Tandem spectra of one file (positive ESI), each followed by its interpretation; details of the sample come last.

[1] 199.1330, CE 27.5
dominant (70-100%): 163.1119 [C11H15O+ (2 H2O lost)] / 181.1224 [C11H17O2+ (H2O lost)]
major (30-70%): 93.0705 [C7H9+] / 121.1015 [C9H13+ (C2H6O3 lost)] / 145.1013 [C11H13+ (3 H2O lost)]
minor (10-30%): 71.0500 [C4H7O+] / 79.0550 [C6H7+] / 81.0706 [C6H9+] / 109.0652 [C7H9O+ (C4H10O2 lost)] / 119.0859 [C9H11+ (C2H8O3 lost)]
Best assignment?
C11H19O3+; most likely C11H18O3 as [M+H]+. No structure assigned. Estimated probability 0.86.

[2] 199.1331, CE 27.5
dominant (70-100%): 163.1119 [C11H15O+ (2 H2O lost)] / 181.1225 [C11H17O2+ (H2O lost)]
major (30-70%): 93.0705 [C7H9+] / 121.1015 [C9H13+ (C2H6O3 lost)] / 145.1013 [C11H13+ (3 H2O lost)]
minor (10-30%): 71.0500 [C4H7O+] / 79.0550 [C6H7+] / 81.0706 [C6H9+] / 109.0653 [C7H9O+ (C4H10O2 lost)] / 119.0859 [C9H11+ (C2H8O3 lost)]
Which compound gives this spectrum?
C11H19O3+; most likely C11H18O3 as [M+H]+. No structure assigned. Estimated probability 0.86.

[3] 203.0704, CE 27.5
dominant (70-100%): 203.0704 [precursor]
trace (0-10%): 85.0292 [C4H5O2+] / 91.0548 [C7H7+] / 105.0338 [C7H5O+ (C5H6O2 lost)] / 105.0707 [C8H9+ (C4H2O3 lost)] / 107.0496 [C7H7O+ (C5H4O2 lost)] / 119.0498 [C8H7O+ (C4H4O2 lost)] / 119.0859 [C9H11+ (C3O3 lost)] / 121.0288 [C7H5O2+ (C5H6O lost)] / 161.0296
Which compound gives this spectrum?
Composition C12H11O3+; not identified further. Likely class: Pyrans. Estimated probability 0.99.

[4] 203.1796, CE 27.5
dominant (70-100%): 203.1797 [precursor]
major (30-70%): 81.0706 [C6H9+] / 95.0861 [C7H11+] / 105.0704 [C8H9+ (C7H14 lost)] / 109.1016 [C8H13+ (C7H10 lost)] / 119.0858 [C9H11+ (C6H12 lost)] / 133.1013 [C10H13+ (C5H10 lost)] / 147.1169 [C11H15+ (C4H8 lost)]
minor (10-30%): 107.0860 [C8H11+ (C7H12 lost)] / 161.1327 [C12H17+ (C3H6 lost)]
What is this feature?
Composition C15H23+; not identified further. Estimated probability 1.00.

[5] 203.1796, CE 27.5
dominant (70-100%): 203.1796 [precursor]
major (30-70%): 95.0861 [C7H11+] / 105.0703 [C8H9+ (C7H14 lost)] / 119.0858 [C9H11+ (C6H12 lost)] / 133.1013 [C10H13+ (C5H10 lost)] / 147.1169 [C11H15+ (C4H8 lost)]
minor (10-30%): 81.0706 [C6H9+] / 107.0860 [C8H11+ (C7H12 lost)] / 109.1016 [C8H13+ (C7H10 lost)] / 161.1326 [C12H17+ (C3H6 lost)]
Annotation?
Composition C15H23+; not identified further. Estimated probability 1.00.

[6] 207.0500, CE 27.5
dominant (70-100%): 101.0239 [C4H5O3+] / 115.0394 [C5H7O3+ (C2H4O4 lost)] / 157.0135 [C6H5O5+ (CH6O2 lost)]
major (30-70%): 55.0188 [C3H3O+] / 57.0344 [C3H5O+] / 61.0293 [C2H5O2+] / 73.0292 [C3H5O2+] / 85.0291 [C4H5O2+] / 129.0186 [C5H5O4+ (C2H6O3 lost)] / 143.0342 [C6H7O4+ (CH2O2 + H2O lost)]
Which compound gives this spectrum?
C7H11O7+; most likely C7H10O7 as [M+H]+. No structure assigned. Estimated probability 0.77.

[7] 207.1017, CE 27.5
dominant (70-100%): 176.0833 [C11H12O2+•]
major (30-70%): 161.0598 [C10H9O2+ (C2H6O lost)] / 207.1017 [precursor]
minor (10-30%): 133.0650 [C9H9O+ (C3H6O2 lost)] / 192.0781 [C11H12O3+•]
trace (0-10%): 105.0703 [C8H9+] / 151.0755 [C9H11O2+ (C3H4O lost)] / 175.0756 [C11H11O2+ (CH4O lost)] / 177.0547 [C10H9O3+ (C2H6 lost)] / 177.0909 [C11H13O2+ (CH2O lost)]
Annotation?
Composition C12H15O3+; not identified further. Estimated probability 1.00.

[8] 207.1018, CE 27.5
dominant (70-100%): 119.0858 [C9H11+ (C3H4O3 lost)] / 123.0807 [C8H11O+ (C4H4O2 lost)] / 147.0805 [C10H11O+ (C2H4O2 lost)] / 207.1019 [precursor]
major (30-70%): 91.0548 [C7H7+] / 105.0703 [C8H9+] / 109.0652 [C7H9O+ (C5H6O2 lost)] / 133.1013 [C10H13+ (C2H2O3 lost)] / 143.0856 [C11H11+ (CH2O2 + H2O lost)] / 161.0962 [C11H13O+ (CH2O2 lost)]
What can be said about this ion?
Composition C12H15O3+; not identified further. Estimated probability 0.99.

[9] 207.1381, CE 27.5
dominant (70-100%): 163.1118 [C11H15O+ (C2H4O lost)]
major (30-70%): 69.0343 [C4H5O+] / 98.9759 / 121.0651 [C8H9O+ (C5H10O lost)] / 133.0650 [C9H9O+ (C4H10O lost)] / 207.1380 [precursor]
minor (10-30%): 91.0548 [C7H7+] / 93.0704 [C7H9+] / 105.0703 [C8H9+] / 123.0807 [C8H11O+ (C5H8O lost)]
Best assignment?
Composition C13H19O2+; not identified further. Estimated probability 1.00.

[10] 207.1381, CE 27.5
dominant (70-100%): 93.0705 [C7H9+]
major (30-70%): 79.0550 [C6H7+] / 91.0548 [C7H7+] / 147.1169 [C11H15+ (C2H4O2 lost)] / 207.1380 [precursor]
minor (10-30%): 67.0551 [C5H7+] / 81.0706 [C6H9+] / 105.0704 [C8H9+] / 119.0858 [C9H11+ (C4H8O2 lost)] / 171.1170 [C13H15+ (2 H2O lost)]
Best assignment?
Composition C13H19O2+; not identified further. Estimated probability 1.00.

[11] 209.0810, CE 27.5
dominant (70-100%): 106.0418 [C7H6O+•] / 121.0651 [C8H9O+ (C3H4O3 lost)] / 149.0599 [C9H9O2+ (C2H4O2 lost)]
major (30-70%): 91.0548 [C7H7+] / 93.0341 [C6H5O+] / 177.0547 [C10H9O3+ (CH4O lost)]
minor (10-30%): 93.0704 [C7H9+] / 153.0911 [C9H13O2+ (C2O2 lost)] / 181.0860 [C10H13O3+ (CO lost)] / 209.0812 [precursor]
Identity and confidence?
Composition C11H13O4+; not identified further. Estimated probability 1.00.

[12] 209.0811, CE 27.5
dominant (70-100%): 121.0652 [C8H9O+ (C3H4O3 lost)] / 149.0600 [C9H9O2+ (C2H4O2 lost)]
major (30-70%): 91.0549 [C7H7+] / 106.0418 [C7H6O+•] / 177.0549 [C10H9O3+ (CH4O lost)]
minor (10-30%): 93.0342 [C6H5O+] / 93.0706 [C7H9+] / 153.0913 [C9H13O2+ (C2O2 lost)] / 191.1432 / 209.0812 [precursor]
Which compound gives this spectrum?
Composition C11H13O4+; not identified further. Estimated probability 1.00.

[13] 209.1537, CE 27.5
dominant (70-100%): 109.0652 [C7H9O+]
major (30-70%): 135.0806 [C9H11O+ (C4H10O lost)] / 191.1431 [C13H19O+ (H2O lost)]
minor (10-30%): 91.0548 [C7H7+] / 107.0859 [C8H11+] / 109.1015 [C8H13+] / 121.0650 [C8H9O+ (C5H12O lost)] / 149.0599 / 151.1119 [C10H15O+ (C3H6O lost)] / 209.1536 [precursor]
Which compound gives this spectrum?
Composition C13H21O2+; not identified further. Estimated probability 1.00.

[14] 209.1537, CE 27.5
dominant (70-100%): 109.0652 [C7H9O+]
minor (10-30%): 91.0548 [C7H7+] / 106.0418 [C7H6O+•] / 109.1016 [C8H13+] / 121.0651 [C8H9O+ (C5H12O lost)] / 135.0806 [C9H11O+ (C4H10O lost)] / 149.0600 / 177.0548 / 191.1431 [C13H19O+ (H2O lost)] / 209.1535 [precursor]
What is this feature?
Composition C13H21O2+; not identified further. Estimated probability 1.00.

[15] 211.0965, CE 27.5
dominant (70-100%): 85.0654 [C5H9O+] / 193.0861 [C11H13O3+ (H2O lost)]
major (30-70%): 67.0551 [C5H7+] / 109.0652 [C7H9O+] / 123.0443 [C7H7O2+ (C4H8O2 lost)] / 127.0755 [C7H11O2+ (C4H4O2 lost)] / 211.0965 [precursor]
minor (10-30%): 81.0705 [C6H9+] / 123.1170 [C9H15+ (C2O4 lost)] / 165.0912 [C10H13O2+ (CH2O2 lost)]
Annotation?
C11H15O4+; most likely C11H14O4 as [M+H]+. No structure assigned. Estimated probability 0.97.
Structure candidates for C11H14O4 [M+H]+, most likely first: 10% 1-(2,4,6-trihydroxyphenyl)pentan-1-one, CCCCC(=O)c1c(O)cc(O)cc1O; 5% 2-methylbutanoyl phloroglucinol, CCC(C)C(=O)c1c(O)cc(O)cc1O; 85% other

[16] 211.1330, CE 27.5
dominant (70-100%): 81.0342 [C5H5O+]
major (30-70%): 55.0551 [C4H7+] / 79.0550 [C6H7+] / 81.0706 [C6H9+] / 83.0499 [C5H7O+] / 83.0862 [C6H11+] / 91.0548 [C7H7+] / 193.1225 [C12H17O2+ (H2O lost)]
minor (10-30%): 95.0497 [C6H7O+] / 211.1327 [precursor]
Best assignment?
Composition C12H19O3+; not identified further. Estimated probability 1.00.
Structure candidates for C12H18O3 [M+H]+, most likely first: 47% 2-furan-octanoic acid, O=C(O)CCCCCCCc1ccco1; 53% other

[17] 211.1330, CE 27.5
dominant (70-100%): 133.1014 [C10H13+ (C2H6O3 lost)]
major (30-70%): 151.1119 [C10H15O+ (C2H4O2 lost)] / 167.0705
minor (10-30%): 91.0549 [C7H7+] / 93.0705 [C7H9+] / 105.0704 [C8H9+] / 109.0653 [C7H9O+] / 147.1170 [C11H15+ (CH2O2 + H2O lost)] / 193.1225 [C12H17O2+ (H2O lost)] / 211.1329 [precursor]
Which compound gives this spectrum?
Jasmonic acid, C12H18O3, [M+H]+, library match (level 2). SMILES CCC=CCC1C(=O)CCC1CC(=O)O. Belongs to Lipids and lipid-like molecules > Fatty Acyls.

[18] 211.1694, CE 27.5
dominant (70-100%): 95.0861 [C7H11+] / 109.1016 [C8H13+] / 137.0962 [C9H13O+ (C4H10O lost)]
major (30-70%): 67.0551 [C5H7+] / 81.0706 [C6H9+] / 119.0859 / 135.1169 [C10H15+ (C3H8O2 lost)] / 175.1483 [C13H19+ (2 H2O lost)] / 193.1589 [C13H21O+ (H2O lost)] / 211.1693 [precursor]
Best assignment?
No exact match. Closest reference: 12-Hydroxy lauric acid, O=C(O)CCCCCCCCCCCO ([M+H-H2O]+ 199.1693), shifted by +12.0000 (+C). That gives C13H23O2+. The formula is firmer than the structure.

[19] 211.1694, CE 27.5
dominant (70-100%): 109.1016 [C8H13+] / 135.1170 [C10H15+ (C3H8O2 lost)]
major (30-70%): 81.0706 [C6H9+] / 95.0861 [C7H11+]
minor (10-30%): 67.0551 [C5H7+] / 107.0860 [C8H11+] / 119.0859 / 133.1014 [C10H13+ (C3H10O2 lost)] / 175.1484 [C13H19+ (2 H2O lost)] / 193.1589 [C13H21O+ (H2O lost)]
What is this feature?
Level 3: related to the [M+H-H2O]+ ion of 12-Hydroxy lauric acid, O=C(O)CCCCCCCCCCCO, with +C (+12.0000 Da). That gives C13H23O2+. The link is tentative.

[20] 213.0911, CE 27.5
dominant (70-100%): 213.0910 [precursor]
major (30-70%): 91.0548 [C7H7+] / 119.0494 [C8H7O+ (C6H6O lost)]
minor (10-30%): 107.0495 [C7H7O+] / 152.0621 [C12H8+•] / 157.0649 [C11H9O+ (C3H4O lost)] / 165.0701 [C13H9+ (CH4O2 lost)] / 167.0856 [C13H11+ (CH2O2 lost)] / 185.0960 [C13H13O+ (CO lost)] / 195.0805 [C14H11O+ (H2O lost)]
Annotation?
Composition C14H13O2+; not identified further. Estimated probability 1.00.

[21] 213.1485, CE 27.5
dominant (70-100%): 111.0445 [C6H7O2+]
major (30-70%): 181.1224 [C11H17O2+ (CH4O lost)]
minor (10-30%): 55.0551 [C4H7+] / 93.0705 [C7H9+] / 107.0860 [C8H11+] / 125.0600 [C7H9O2+ (C5H12O lost)] / 135.0806 [C9H11O+ (C3H10O2 lost)] / 135.1170 [C10H15+ (C2H6O3 lost)] / 145.1012 [C11H13+ (CH8O3 lost)] / 163.1119 [C11H15O+ (CH6O2 lost)]
What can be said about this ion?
Composition C12H21O3+; not identified further. Estimated probability 1.00.

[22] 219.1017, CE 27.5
dominant (70-100%): 189.0912 [C12H13O2+ (CH2O lost)] / 219.1017 [precursor]
major (30-70%): 174.0677 [C11H10O2+•] / 201.0912 [C13H13O2+ (H2O lost)]
minor (10-30%): 129.0702 [C10H9+ (C3H6O3 lost)] / 131.0857 [C10H11+ (C3H4O3 lost)] / 141.0699 [C11H9+ (C2H6O3 lost)] / 157.0649 [C11H9O+ (C2H6O2 lost)] / 158.0729 [C11H10O+•] / 159.0807 [C11H11O+ (C2H4O2 lost)]
What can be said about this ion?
Composition C13H15O3+; not identified further. Estimated probability 1.00.

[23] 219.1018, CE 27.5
dominant (70-100%): 189.0912 [C12H13O2+ (CH2O lost)] / 219.1018 [precursor]
major (30-70%): 129.0702 [C10H9+ (C3H6O3 lost)] / 174.0678 [C11H10O2+•] / 201.0911 [C13H13O2+ (H2O lost)]
minor (10-30%): 131.0858 [C10H11+ (C3H4O3 lost)] / 141.0700 [C11H9+ (C2H6O3 lost)] / 157.0652 [C11H9O+ (C2H6O2 lost)] / 158.0729 [C11H10O+•] / 159.0808 [C11H11O+ (C2H4O2 lost)]
Which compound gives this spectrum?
Composition C13H15O3+; not identified further. Estimated probability 1.00.

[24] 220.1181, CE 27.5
dominant (70-100%): 90.0556 [C3H8NO2+]
major (30-70%): 202.1075 [C9H16NO4+ (H2O lost)] / 220.1181 [precursor]
minor (10-30%): 72.0452 [C3H6NO+] / 85.0655 [C5H9O+] / 98.0242 [C4H4NO2+] / 116.0346 [C4H6NO3+] / 124.0760 [C7H10NO+ (C2H8O4 lost)] / 184.0970 [C9H14NO3+ (2 H2O lost)]
trace (0-10%): 70.0295 [C3H4NO+]
What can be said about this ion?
Neutral formula C9H17NO5 ([M+H]+); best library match pantothenic acid, SMILES CC(C)(CO)C(O)C(=O)NCCC(=O)O. Compound class: Organic oxygen compounds / Organooxygen compounds.

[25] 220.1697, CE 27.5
dominant (70-100%): 220.1696 [precursor]
minor (10-30%): 176.1435 [C12H18N+ (C2H4O lost)]
trace (0-10%): 118.0654 [C8H8N+] / 132.0808 [C9H10N+ (C5H12O lost)] / 133.0886 / 146.0963 [C10H12N+ (C4H10O lost)] / 162.0914 [C10H12NO+ (C4H10 lost)] / 176.1079 [C11H14NO+ (C3H8 lost)] / 177.1149 / 190.1224 [C12H16NO+ (C2H6 lost)]
Identity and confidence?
C14H22NO+; most likely C14H21NO as [M+H]+. No structure assigned. Estimated probability 0.98.
Structure candidates for C14H21NO [M+H]+, most likely first: 14% 4-(4-butylphenyl)morpholine, CCCCc1ccc(N2CCOCC2)cc1; 5% 4-[4-(2-methylpropyl)phenyl]morpholine, CC(C)Cc1ccc(N2CCOCC2)cc1; 4% 4-[3-(2-methylpropyl)phenyl]morpholine, CC(C)Cc1cccc(N2CCOCC2)c1; 77% other

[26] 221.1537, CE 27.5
dominant (70-100%): 119.0858 [C9H11+]
major (30-70%): 81.0706 [C6H9+] / 91.0548 [C7H7+] / 93.0705 [C7H9+] / 105.0703 [C8H9+] / 107.0860 [C8H11+] / 135.1169 [C10H15+ (C4H6O2 lost)] / 221.1537 [precursor]
minor (10-30%): 79.0549 [C6H7+] / 133.1013 [C10H13+ (C4H8O2 lost)]
Which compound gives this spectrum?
Composition C14H21O2+; not identified further. Estimated probability 1.00.

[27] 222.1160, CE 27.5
dominant (70-100%): 83.0862 [C6H11+]
major (30-70%): 55.0551 [C4H7+]
minor (10-30%): 101.0966 [C6H13O+] / 130.0653 / 176.0706 / 205.0895 [C9H17O3S+ (NH3 lost)]
trace (0-10%): 98.9759 / 105.0009 [C3H5O2S+] / 148.0756 / 158.0601
Best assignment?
Composition C9H20NO3S+; not identified further. Estimated probability 0.95.

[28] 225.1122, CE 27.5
dominant (70-100%): 119.0859 [C9H11+] / 147.0805 [C10H11O+ (C2H6O3 lost)] / 207.1017 [C12H15O3+ (H2O lost)]
major (30-70%): 91.0548 [C7H7+] / 105.0704 [C8H9+] / 133.1014 [C10H13+ (C2H4O4 lost)] / 143.0856 [C11H11+ (CH6O4 lost)] / 161.0963 [C11H13O+ (CH2O2 + H2O lost)] / 225.1123 [precursor]
minor (10-30%): 123.0806 [C8H11O+]
What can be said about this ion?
C12H17O4+; most likely C12H16O4 as [M+H]+. No structure assigned. Estimated probability 0.85.

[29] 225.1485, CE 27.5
dominant (70-100%): 123.0808 [C8H11O+] / 207.1383 [C13H19O2+ (H2O lost)]
major (30-70%): 95.0861 [C7H11+] / 105.0703 [C8H9+] / 107.0860 [C8H11+] / 109.0653 [C7H9O+] / 119.0859 [C9H11+] / 135.1170 [C10H15+ (C3H6O3 lost)] / 141.0910 / 161.1327 [C12H17+ (CH2O2 + H2O lost)]
Which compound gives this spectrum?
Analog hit: FA 18:2;O3 | [M+H-2H2O]+ | delta -68.0626 | -C5H8. Ion formula C13H21O3+. Treat the relationship as a lead only.

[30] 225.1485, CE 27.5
dominant (70-100%): 99.0446 [C5H7O2+]
major (30-70%): 69.0343 [C4H5O+] / 105.0703 [C8H9+] / 107.0860 [C8H11+] / 109.0653 [C7H9O+] / 123.0808 [C8H11O+] / 133.1014 [C10H13+ (C3H8O3 lost)] / 137.0963 [C9H13O+ (C4H8O2 lost)] / 149.0963 [C10H13O+ (C3H8O2 lost)] / 207.1382 [C13H19O2+ (H2O lost)]
Annotation?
C13H21O3+; most likely C13H20O3 as [M+H]+. No structure assigned. Estimated probability 0.80.

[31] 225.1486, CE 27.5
dominant (70-100%): 165.0912 [C10H13O2+ (C3H8O lost)]
major (30-70%): 95.0862 [C7H11+] / 123.0807 [C8H11O+] / 137.0963 [C9H13O+ (C4H8O2 lost)] / 149.0962 [C10H13O+ (C3H8O2 lost)] / 165.1278 [C11H17O+ (C2H4O2 lost)] / 167.1069 [C10H15O2+ (C3H6O lost)] / 189.1276 [C13H17O+ (2 H2O lost)] / 207.1380 [C13H19O2+ (H2O lost)] / 225.1487 [precursor]
What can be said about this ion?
C13H21O3+; most likely C13H20O3 as [M+H]+. No structure assigned. Estimated probability 0.96.

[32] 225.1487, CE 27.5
dominant (70-100%): 137.0962 [C9H13O+ (C4H8O2 lost)] / 149.0963 [C10H13O+ (C3H8O2 lost)] / 165.0911
major (30-70%): 95.0861 [C7H11+] / 105.0703 [C8H9+] / 119.0859 [C9H11+] / 121.1016 [C9H13+] / 163.1120 [C11H15O+ (C2H6O2 lost)] / 189.1278 [C13H17O+ (2 H2O lost)] / 207.1381 [C13H19O2+ (H2O lost)]
What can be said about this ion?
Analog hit: FA 18:2;O3 | [M+H-2H2O]+ | delta -68.0626 | -C5H8. That gives C13H21O3+. The link is tentative.

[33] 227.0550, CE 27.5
dominant (70-100%): 127.0392 [C6H7O3+] / 209.0445 [C10H9O5+ (H2O lost)]
major (30-70%): 153.0183 [C7H5O4+ (C3H6O2 lost)] / 181.0495 [C9H9O4+ (CH2O2 lost)]
minor (10-30%): 55.0187 [C3H3O+] / 101.0239 [C4H5O3+] / 153.0545 [C8H9O3+ (C2H2O3 lost)] / 163.0391 [C9H7O3+ (CH2O2 + H2O lost)] / 167.0704
trace (0-10%): 167.0340 [C8H7O4+ (C2H4O2 lost)]
What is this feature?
C10H11O6+; most likely C10H10O6 as [M+H]+. No structure assigned. Estimated probability 0.99.

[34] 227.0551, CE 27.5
dominant (70-100%): 127.0393 [C6H7O3+] / 209.0446 [C10H9O5+ (H2O lost)]
major (30-70%): 153.0184 [C7H5O4+ (C3H6O2 lost)] / 181.0496 [C9H9O4+ (CH2O2 lost)]
minor (10-30%): 55.0187 [C3H3O+] / 101.0239 [C4H5O3+] / 153.0546 [C8H9O3+ (C2H2O3 lost)] / 163.0392 [C9H7O3+ (CH2O2 + H2O lost)] / 167.0706
trace (0-10%): 167.0339 [C8H7O4+ (C2H4O2 lost)]
Identity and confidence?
C10H11O6+; most likely C10H10O6 as [M+H]+. No structure assigned. Estimated probability 0.99.

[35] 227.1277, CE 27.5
dominant (70-100%): 85.0655 [C5H9O+]
major (30-70%): 131.0857 [C10H11+ (C2H8O4 lost)] / 149.0963 [C10H13O+ (C2H6O3 lost)] / 167.1069 [C10H15O2+ (C2H4O2 lost)] / 191.1068 [C12H15O2+ (2 H2O lost)] / 209.1174 [C12H17O3+ (H2O lost)]
minor (10-30%): 67.0551 / 79.0550 [C6H7+] / 145.1014 [C11H13+ (CH6O4 lost)] / 227.1280 [precursor]
What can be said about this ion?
Level 3: C12H18O4 | [M+H]+ | 12-hydroxyjasmonic acid or isomer | O=C(O)CC1CCC(=O)C1CC=CCCO. Class: Lipids and lipid-like molecules / Fatty Acyls.

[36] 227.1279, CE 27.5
dominant (70-100%): 85.0655 [C5H9O+]
major (30-70%): 131.0857 [C10H11+ (C2H8O4 lost)] / 149.0963 [C10H13O+ (C2H6O3 lost)] / 167.1068 [C10H15O2+ (C2H4O2 lost)] / 191.1067 [C12H15O2+ (2 H2O lost)] / 209.1173 [C12H17O3+ (H2O lost)]
minor (10-30%): 67.0551 / 79.0550 [C6H7+] / 107.0860 [C8H11+] / 227.1280 [precursor]
Best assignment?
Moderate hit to 12-hydroxyjasmonic acid, O=C(O)CC1CCC(=O)C1CC=CCCO; C12H18O4 as [M+H]+. The formula is firmer than the structure.

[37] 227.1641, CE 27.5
dominant (70-100%): 83.0499 [C5H7O+] / 95.0496 [C6H7O+] / 107.0860 [C8H11+] / 121.1015 [C9H13+] / 227.1639 [precursor]
major (30-70%): 93.0705 [C7H9+] / 133.1011 [C10H13+ (C3H10O3 lost)] / 149.0964 [C10H13O+ (C3H10O2 lost)] / 153.0911 [C9H13O2+ (C4H10O lost)] / 209.1533 [C13H21O2+ (H2O lost)]
What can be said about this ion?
C13H23O3+; most likely C13H22O3 as [M+H]+. No structure assigned. Estimated probability 0.91.

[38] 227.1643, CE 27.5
dominant (70-100%): 167.1069 [C10H15O2+ (C3H8O lost)]
major (30-70%): 93.0705 [C7H9+] / 121.1015 [C9H13+] / 123.1172 [C9H15+]
minor (10-30%): 69.0707 [C5H9+] / 81.0706 [C6H9+] / 105.0704 [C8H9+] / 149.0963 [C10H13O+ (C3H10O2 lost)] / 151.1120 [C10H15O+ (C3H8O2 lost)] / 227.1641 [precursor]
Annotation?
C13H23O3+; most likely C13H22O3 as [M+H]+. No structure assigned. Estimated probability 0.93.

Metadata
Species named by the depositors: Salix chienii
MS platform: Q Exactive
Project: Reference metabolome of Salix chienii, several tissues, redundant spectra removed
